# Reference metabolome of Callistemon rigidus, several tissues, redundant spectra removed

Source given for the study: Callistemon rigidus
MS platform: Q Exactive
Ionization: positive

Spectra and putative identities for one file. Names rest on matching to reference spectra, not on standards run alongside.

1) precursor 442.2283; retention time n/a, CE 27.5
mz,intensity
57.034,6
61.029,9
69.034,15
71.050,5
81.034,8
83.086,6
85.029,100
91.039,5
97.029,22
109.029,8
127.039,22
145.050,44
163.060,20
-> Ion C18H36NO11+, likely [M+NH4]+ of C18H32O11; structure open.
Peak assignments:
  163.060: C6H11O5+
  145.050: C6H9O4+
  127.039: C6H7O3+
  109.029: C6H5O2+
  97.029: C5H5O2+
  91.039: C3H7O3+
  85.029: C4H5O2+
  83.086: C6H11+
  81.034: C5H5O+
  71.050: C4H7O+
  69.034: C4H5O+
  61.029: C2H5O2+
  57.034: C3H5O+

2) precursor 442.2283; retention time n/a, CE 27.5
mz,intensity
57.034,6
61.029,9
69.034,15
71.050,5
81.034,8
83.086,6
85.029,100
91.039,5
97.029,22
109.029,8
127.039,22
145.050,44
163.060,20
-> Ion C18H36NO11+, likely [M+NH4]+ of C18H32O11; structure open.
Peak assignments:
  163.060: C6H11O5+
  145.050: C6H9O4+
  127.039: C6H7O3+
  109.029: C6H5O2+
  97.029: C5H5O2+
  91.039: C3H7O3+
  85.029: C4H5O2+
  83.086: C6H11+
  81.034: C5H5O+
  71.050: C4H7O+
  69.034: C4H5O+
  61.029: C2H5O2+
  57.034: C3H5O+

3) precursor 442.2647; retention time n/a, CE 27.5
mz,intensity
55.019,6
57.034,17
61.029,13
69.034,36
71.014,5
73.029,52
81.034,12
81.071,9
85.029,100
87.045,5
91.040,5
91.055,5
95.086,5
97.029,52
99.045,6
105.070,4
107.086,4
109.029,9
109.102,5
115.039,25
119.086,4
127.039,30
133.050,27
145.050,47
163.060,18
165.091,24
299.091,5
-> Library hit: 2-octoxy-6-[[(2S,3R,4S,5R)-3,4,5-trihydroxyoxan-2-yl]oxymethyl]oxane-3,4,5-triol; C19H36O10; [M+NH4]+; CCCCCCCCOC1OC(COC2OCC(O)C(O)C2O)C(O)C(O)C1O. Regioisomers cannot be ruled out by MS2.
Peak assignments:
  163.060: C6H11O5+
  145.050: C6H9O4+
  133.050: C5H9O4+
  127.039: C6H7O3+
  115.039: C5H7O3+
  109.029: C6H5O2+
  99.045: C5H7O2+
  97.029: C5H5O2+
  91.040: C3H7O3+
  87.045: C4H7O2+
  85.029: C4H5O2+
  81.034: C5H5O+
  73.029: C3H5O2+
  69.034: C4H5O+
  61.029: C2H5O2+
  57.034: C3H5O+
  55.019: C3H3O+

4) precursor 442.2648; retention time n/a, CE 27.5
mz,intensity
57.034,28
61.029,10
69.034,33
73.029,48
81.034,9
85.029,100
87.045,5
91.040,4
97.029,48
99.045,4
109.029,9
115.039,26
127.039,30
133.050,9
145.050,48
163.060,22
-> [M+NH4]+, C19H36O10, CCCCCCCCOC1OC(COC2OCC(O)C(O)C2O)C(O)C(O)C1O, 2-octoxy-6-[[(2S,3R,4S,5R)-3,4,5-trihydroxyoxan-2-yl]oxymethyl]oxane-3,4,5-triol [level 2] Regioisomers cannot be ruled out by MS2.
Peak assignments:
  163.060: C6H11O5+
  145.050: C6H9O4+
  133.050: C5H9O4+
  127.039: C6H7O3+
  115.039: C5H7O3+
  109.029: C6H5O2+
  99.045: C5H7O2+
  97.029: C5H5O2+
  91.040: C3H7O3+
  87.045: C4H7O2+
  85.029: C4H5O2+
  81.034: C5H5O+
  73.029: C3H5O2+
  69.034: C4H5O+
  61.029: C2H5O2+
  57.034: C3H5O+

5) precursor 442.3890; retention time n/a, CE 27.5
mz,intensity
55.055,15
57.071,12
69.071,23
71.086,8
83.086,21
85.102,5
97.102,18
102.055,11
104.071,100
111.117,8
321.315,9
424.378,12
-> Ion C26H52NO4+, likely [M+H]+ of C26H51NO4; structure open.
Peak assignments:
  424.378: C26H50NO3+ (loss of H2O)
  321.315: C22H41O+
  111.117: C8H15+
  104.071: C4H10NO2+
  102.055: C4H8NO2+
  97.102: C7H13+
  85.102: C6H13+
  83.086: C6H11+
  71.086: C5H11+
  69.071: C5H9+
  57.071: C4H9+
  55.055: C4H7+
